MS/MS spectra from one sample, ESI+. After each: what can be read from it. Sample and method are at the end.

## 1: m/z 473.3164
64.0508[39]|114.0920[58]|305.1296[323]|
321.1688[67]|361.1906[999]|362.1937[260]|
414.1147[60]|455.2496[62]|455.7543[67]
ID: No annotation. Retention time: 12.5 min.

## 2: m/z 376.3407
55.0549[35]|57.0341[34]|57.0706[275]|
67.0548[211]|69.0704[183]|71.0861[277] <C5H11+>|
81.0703[430] <C6H9+>|83.0860[222] <C6H11+>|85.1015[182] <C6H13+>|
95.0858[644] <C7H11+>|96.0888[34]|97.1014[319] <C7H13+>|
109.1012[345] <C8H13+>|111.1169[132] <C8H15+>|123.1167[191] <C9H15+>|
137.1321[77] <C10H17+>|151.1477[35] <C11H19+>|249.2575[35] <C18H33+>|
267.2671[70] <C18H35O+>|285.2783[147] <C18H37O2+ loss of C3H9NO2>|341.3034[999] <C21H41O3+ loss of H2O + NH3>|
342.3074[189]
ID: C21H42O4, seen as [M+NH4]+: MG 18:0. The spectrum gives chain length, not branching or attachment site. (monoacylglycerol). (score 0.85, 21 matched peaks). Retention time: 12.4 min.

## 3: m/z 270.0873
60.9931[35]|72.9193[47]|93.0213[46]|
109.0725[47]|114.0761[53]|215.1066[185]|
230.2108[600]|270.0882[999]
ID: Not annotated. Retention time: 10.9 min.

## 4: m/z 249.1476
113.9389[40]|118.0780[61]|133.0647[73] <C9H9O+>|
137.0596[187] <C8H9O2+>|143.0853[42] <C11H11+>|147.0799[63] <C10H11O+>|
148.8180[43]|151.0381[365] <C8H7O3+ loss of C7H14>|161.0589[999] <C10H9O2+ loss of C5H12O>|
161.0956[160] <C11H13O+ loss of C4H8O2>|163.0631[39]|163.0752[260] <C10H11O2+ loss of C5H10O>|
165.0541[831] <C9H9O3+ loss of C6H12>|175.0746[639] <C11H11O2+ loss of C4H10O>|176.0807[38]|
179.0691[47] <C10H11O3+ loss of C5H10>|189.0906[180] <C12H13O2+ loss of C3H8O>|231.1379[63] <C15H19O2+ loss of H2O>|
249.1479[411] <C15H21O3+ precursor>
ID: The ion is C15H21O3+. Retention time: 11.6 min.

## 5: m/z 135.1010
73.0652[999] <C4H9O+ loss of C2H6O2>|89.0600[200] <C4H9O2+ loss of C2H6O>
ID: The ion is C6H15O3+. Class: Organooxygen compounds. Retention time: 11.2 min.

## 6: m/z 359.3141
55.0549[168] <C4H7+>|57.0342[61] <C3H5O+>|57.0706[645] <C4H9+>|
67.0549[348] <C5H7+>|69.0704[322] <C5H9+>|71.0861[568] <C5H11+>|
81.0703[737] <C6H9+>|83.0860[339] <C6H11+>|85.1016[324] <C6H13+>|
89.0601[37]|95.0858[999] <C7H11+>|97.1014[452] <C7H13+>|
103.0757[34]|109.1012[526] <C8H13+>|111.1170[108] <C8H15+>|
123.1166[219] <C9H15+>|137.1323[50] <C10H17+>|285.2779[45]|
341.3029[440] <C21H41O3+ loss of H2O>|342.3073[35]
ID: Lipid MG 18:0 (C21H42O4, [M+H]+), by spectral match. Branching and the place of the chain on the backbone are not determined. Belongs to monoacylglycerol. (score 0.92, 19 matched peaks). Retention time: 12.6 min.

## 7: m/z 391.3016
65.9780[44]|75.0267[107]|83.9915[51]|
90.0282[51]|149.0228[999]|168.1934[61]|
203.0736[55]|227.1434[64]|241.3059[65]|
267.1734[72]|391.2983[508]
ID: Not annotated. Retention time: 13.2 min.

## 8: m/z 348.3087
57.0705[280]|67.0547[228]|69.0704[171]|
71.0860[296] <C5H11+>|75.0265[72]|81.0702[439] <C6H9+>|
83.0859[310] <C6H11+>|85.1015[202] <C6H13+>|95.0857[673] <C7H11+>|
96.0890[39]|97.1013[176] <C7H13+>|109.1011[369] <C8H13+>|
111.1168[48] <C8H15+>|123.1166[199] <C9H15+>|137.1320[84] <C10H17+>|
221.2259[42]|230.2105[38]|239.2360[106] <C16H31O+>|
257.2466[168] <C16H33O2+ loss of C3H9NO2>|305.2319[36]|313.2722[999] <C19H37O3+ loss of H2O + NH3>|
314.2757[180]
ID: C19H38O4, [M+NH4]+: MG 16:0 or an isomer (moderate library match). The spectrum gives chain length, not branching or attachment site. Compound class: monoacylglycerol. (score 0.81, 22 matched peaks). Retention time: 11.4 min.

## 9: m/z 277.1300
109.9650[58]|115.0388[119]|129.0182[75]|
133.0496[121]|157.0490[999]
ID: Not annotated. Retention time: 12.9 min.

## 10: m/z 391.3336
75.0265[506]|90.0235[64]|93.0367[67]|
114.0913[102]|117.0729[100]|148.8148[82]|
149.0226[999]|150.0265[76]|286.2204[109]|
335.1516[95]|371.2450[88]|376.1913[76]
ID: Unassigned. Retention time: 10.9 min.

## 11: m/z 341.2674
67.0547[342] <C5H7+>|69.0703[144] <C5H9+>|81.0702[189] <C6H9+>|
83.0857[139] <C6H11+>|95.0858[519] <C7H11+>|97.1016[128] <C7H13+>|
105.0700[105] <C8H9+>|109.1013[355] <C8H13+>|119.0855[150] <C9H11+>|
133.1011[166] <C10H13+>|135.1166[113] <C10H15+>|147.1168[300] <C11H15+>|
161.1324[175] <C12H17+>|175.1478[151] <C13H19+>|179.1075[89]|
245.2275[129]|259.2416[999] <C19H31+ loss of CH6O4>|260.2458[111]|
277.2520[548] <C19H33O+ loss of CH2O2 + H2O>|301.1407[512]|305.2474[539] <C20H33O2+ loss of 2 H2O>|
323.2576[166] <C20H35O3+ loss of H2O>
ID: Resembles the [M+H]+ spectrum of Neodihydroprotolichesterinic acid (CC1C(=O)OC(CCCCCCCCCC(C)(C)C)C1C(=O)O, m/z 327.2530); the precursor differs by +CH2. Ion C20H37O4+, neutral C20H36O4. The formula is firmer than the structure. Retention time: 11.0 min.

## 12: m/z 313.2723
50.0446[50]|57.0341[56] <C3H5O+>|57.0705[511] <C4H9+>|
59.0779[51]|67.0547[169] <C5H7+>|71.0860[352] <C5H11+>|
81.0703[383] <C6H9+>|83.0858[313] <C6H11+>|85.1014[170] <C6H13+>|
89.0602[81]|91.0545[104] <C7H7+>|95.0856[477] <C7H11+>|
97.1014[124] <C7H13+>|109.1013[288] <C8H13+>|123.1163[73] <C9H15+>|
128.9630[64]|161.9914[76]|221.0703[67]|
236.0179[79]|313.2731[999] <C19H37O3+ precursor>
ID: The ion is C19H37O3+. Class: Glycerolipids. Retention time: 11.3 min.

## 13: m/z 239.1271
59.0497[357] <C3H7O+>|103.0755[280] <C5H11O2+>|105.0335[999] <C7H5O+>|
163.0751[799] <C10H11O2+ loss of C3H8O2>
ID: C13H19O4+; most likely C13H18O4 as [M+H]+. No structure assigned. Retention time: 11.1 min.
Ranked candidates for C13H18O4 [M+H]+: 2-[2-(2-methoxyethoxy)ethoxy]-1-phenylethanone, COCCOCCOCC(=O)c1ccccc1 14%; 1-(2-hydroxypropoxy)propan-2-yl benzoate, CC(O)COCC(C)OC(=O)c1ccccc1 9%; none of these 77%

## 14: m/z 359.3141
55.0549[144] <C4H7+>|57.0340[53] <C3H5O+>|57.0705[646] <C4H9+>|
67.0548[297] <C5H7+>|69.0704[265] <C5H9+>|71.0861[446] <C5H11+>|
81.0702[630] <C6H9+>|83.0858[350] <C6H11+>|85.1015[271] <C6H13+>|
89.0599[33]|95.0857[999] <C7H11+>|97.1014[378] <C7H13+>|
103.0755[34] <C5H11O2+>|109.1012[519] <C8H13+>|111.1169[54] <C8H15+>|
123.1168[144] <C9H15+>|137.1321[48] <C10H17+>|285.2769[50] <C18H37O2+ loss of C3H6O2>|
341.3032[341] <C21H41O3+ loss of H2O>|342.3070[52]
ID: MG 18:0, C21H42O4, [M+H]+ (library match). Belongs to monoacylglycerol. Retention time: 12.2 min.

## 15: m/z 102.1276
74.0606[83]|74.0969[136] <C4H12N+ loss of C2H4>|75.0195[18]|
85.9564[17]|102.1279[999] <C6H16N+ precursor>
ID: C6H16N+; most likely C6H15N as [M+H]+. No structure assigned. Class: Organonitrogen compounds. Retention time: 10.8 min.
Ranked candidates for C6H15N [M+H]+: Triethylamine, CCN(CC)CC 46%; hexylamine, CCCCCCN 10%; butan-2-yl-methanidyl-methylazanium, [CH2-][NH+](C)C(C)CC 3%; none of these 41%

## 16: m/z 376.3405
55.0548[77]|57.0705[262]|67.0547[198]|
69.0703[146]|71.0860[230] <C5H11+>|81.0702[366] <C6H9+>|
83.0859[214] <C6H11+>|85.1013[162] <C6H13+>|95.0857[533] <C7H11+>|
97.1013[301] <C7H13+>|109.1012[301] <C8H13+>|111.1168[118] <C8H15+>|
123.1169[162] <C9H15+>|267.2684[73] <C18H35O+>|285.2786[112] <C18H37O2+ loss of C3H9NO2>|
341.3030[999] <C21H41O3+ loss of H2O + NH3>|342.3063[173]
ID: [M+NH4]+ of C21H42O4. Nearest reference: MG 18:0; the fit is partial. Branching and the place of the chain on the backbone are not determined. (monoacylglycerol). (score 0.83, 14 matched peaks). Retention time: 12.6 min.

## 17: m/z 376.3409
55.0548[94]|57.0704[382]|67.0547[104]|
69.0704[120]|71.0812[45]|71.0860[242] <C5H11+>|
76.0814[52]|81.0703[492] <C6H9+>|83.0859[262] <C6H11+>|
85.1016[100] <C6H13+>|95.0857[602] <C7H11+>|97.1014[247] <C7H13+>|
109.1014[285] <C8H13+>|111.1171[104] <C8H15+>|123.1171[115] <C9H15+>|
149.1719[60]|341.3029[999] <C21H41O3+ loss of H2O + NH3>|342.3080[133]|
359.0343[65]
ID: Tentative: MG 18:0 (C21H42O4, [M+NH4]+). Branching and the place of the chain on the backbone are not determined. Compound class: monoacylglycerol. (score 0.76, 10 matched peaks). Retention time: 12.1 min.

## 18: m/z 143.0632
58.0789[44]|69.0453[377] <C3H5N2+ loss of C3H6S>|75.0266[102] <C3H7S+ loss of C3H4N2>|
109.1407[55]|143.0632[999] <C6H11N2S+ precursor>
ID: C6H11N2S+; most likely C6H10N2S as [M+H]+. No structure assigned. Retention time: 12.8 min.
Ranked candidates for C6H10N2S [M+H]+: 2-pyrazol-1-ylpropane-2-thiol, CC(C)(S)n1cccn1 8%; 3-imidazol-1-ylpropane-1-thiol, SCCCn1ccnc1 6%; 1-imidazol-1-ylpropane-2-thiol, CC(S)Cn1ccnc1 5%; none of these 81%

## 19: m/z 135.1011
59.0496[37]|73.0652[999] <C4H9O+ loss of C2H6O2>|89.0599[202] <C4H9O2+ loss of C2H6O>|
117.0909[30]
ID: The ion is C6H15O3+. Class: Organooxygen compounds. Retention time: 10.9 min.

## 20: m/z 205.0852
57.0704[135] <C4H9+>|87.0444[150] <C4H7O2+>|89.0600[47]|
114.0916[54]|135.1013[47]|149.0228[999] <C8H5O3+ loss of C4H8>|
150.0261[48]|163.1323[63]|177.0543[34]|
205.0857[119] <C12H13O3+ precursor>
ID: The ion is C12H13O3+. Retention time: 11.8 min.

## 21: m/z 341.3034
55.0548[124] <C4H7+>|57.0340[174] <C3H5O+>|57.0705[656] <C4H9+>|
67.0548[271] <C5H7+>|69.0705[289] <C5H9+>|71.0860[567] <C5H11+>|
81.0703[453] <C6H9+>|83.0859[231] <C6H11+>|85.1015[292] <C6H13+>|
89.0601[54]|95.0858[634] <C7H11+>|97.1015[260] <C7H13+>|
103.0756[76] <C5H11O2+>|109.1012[275] <C8H13+>|113.9348[35]|
123.1169[83] <C9H15+>|137.1318[35] <C10H17+>|186.9270[33]|
285.2793[156] <C18H37O2+ loss of C3H4O>|301.1407[128]|341.3034[999] <C21H41O3+ precursor>
ID: The ion is C21H41O3+. Class: Glycerolipids. Retention time: 12.2 min.

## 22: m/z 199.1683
55.0548[73] <C4H7+>|69.0704[999] <C5H9+>|72.0446[63]|
74.0968[700]|80.0629[46]|81.0704[47] <C6H9+>|
100.0762[97]|111.1167[581] <C8H15+ loss of C4H8O2>|114.1018[52]|
131.8470[61]|142.1835[48]|158.1538[108]|
164.9348[54]
ID: C12H23O2+; most likely C12H22O2 as [M+H]+. No structure assigned. Retention time: 10.8 min.

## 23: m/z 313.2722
55.0550[54] <C4H7+>|57.0341[157] <C3H5O+>|57.0705[467] <C4H9+>|
67.0547[171] <C5H7+>|69.0704[140] <C5H9+>|71.0859[336] <C5H11+>|
72.9212[28]|81.0703[340] <C6H9+>|83.0858[230] <C6H11+>|
85.1015[228] <C6H13+>|89.0601[58]|91.0544[582] <C7H7+>|
95.0857[536] <C7H11+>|97.1014[109] <C7H13+>|103.0759[41] <C5H11O2+>|
109.1011[275] <C8H13+>|123.1167[128] <C9H15+>|149.0231[258]|
165.1630[31] <C12H21+>|197.2459[32]|257.2486[46]|
313.2723[999] <C19H37O3+ precursor>
ID: The ion is C19H37O3+. Retention time: 11.5 min.

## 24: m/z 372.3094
67.0548[701]|69.0704[132]|79.0547[112] <C6H7+>|
81.0702[999] <C6H9+>|83.0857[159] <C6H11+>|93.0701[151] <C7H9+>|
95.0857[948] <C7H11+>|107.0853[149] <C8H11+>|109.1012[634] <C8H13+>|
121.1011[369] <C9H13+>|123.1168[143] <C9H15+>|133.1005[136] <C10H13+>|
135.1168[149] <C10H15+>|137.1327[93] <C10H17+>|147.1162[239] <C11H15+>|
149.1324[160] <C11H17+>|161.1310[252]|163.1478[157] <C12H19+>|
189.1635[104] <C14H21+>|245.2258[451] <C18H29+>|263.2372[370] <C18H31O+>|
337.2735[346] <C21H37O3+ loss of H2O + NH3>
ID: Level 3: C21H38O4 | [M+NH4]+ | MG 18:2 or isomer. Double-bond position and branching are not determined. Belongs to monoacylglycerol. Retention time: 10.9 min.

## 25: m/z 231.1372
69.0704[214] <C5H9+>|161.0593[77] <C10H9O2+ loss of C5H10>|175.0748[999] <C11H11O2+ loss of C4H8>|
176.0783[83]|231.1373[518] <C15H19O2+ precursor>
ID: The ion is C15H19O2+. Retention time: 11.0 min.

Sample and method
The study covers: Bacteria, Fungi
MS platform: Q Exactive Plus
Material: building material coupon swab
Setting: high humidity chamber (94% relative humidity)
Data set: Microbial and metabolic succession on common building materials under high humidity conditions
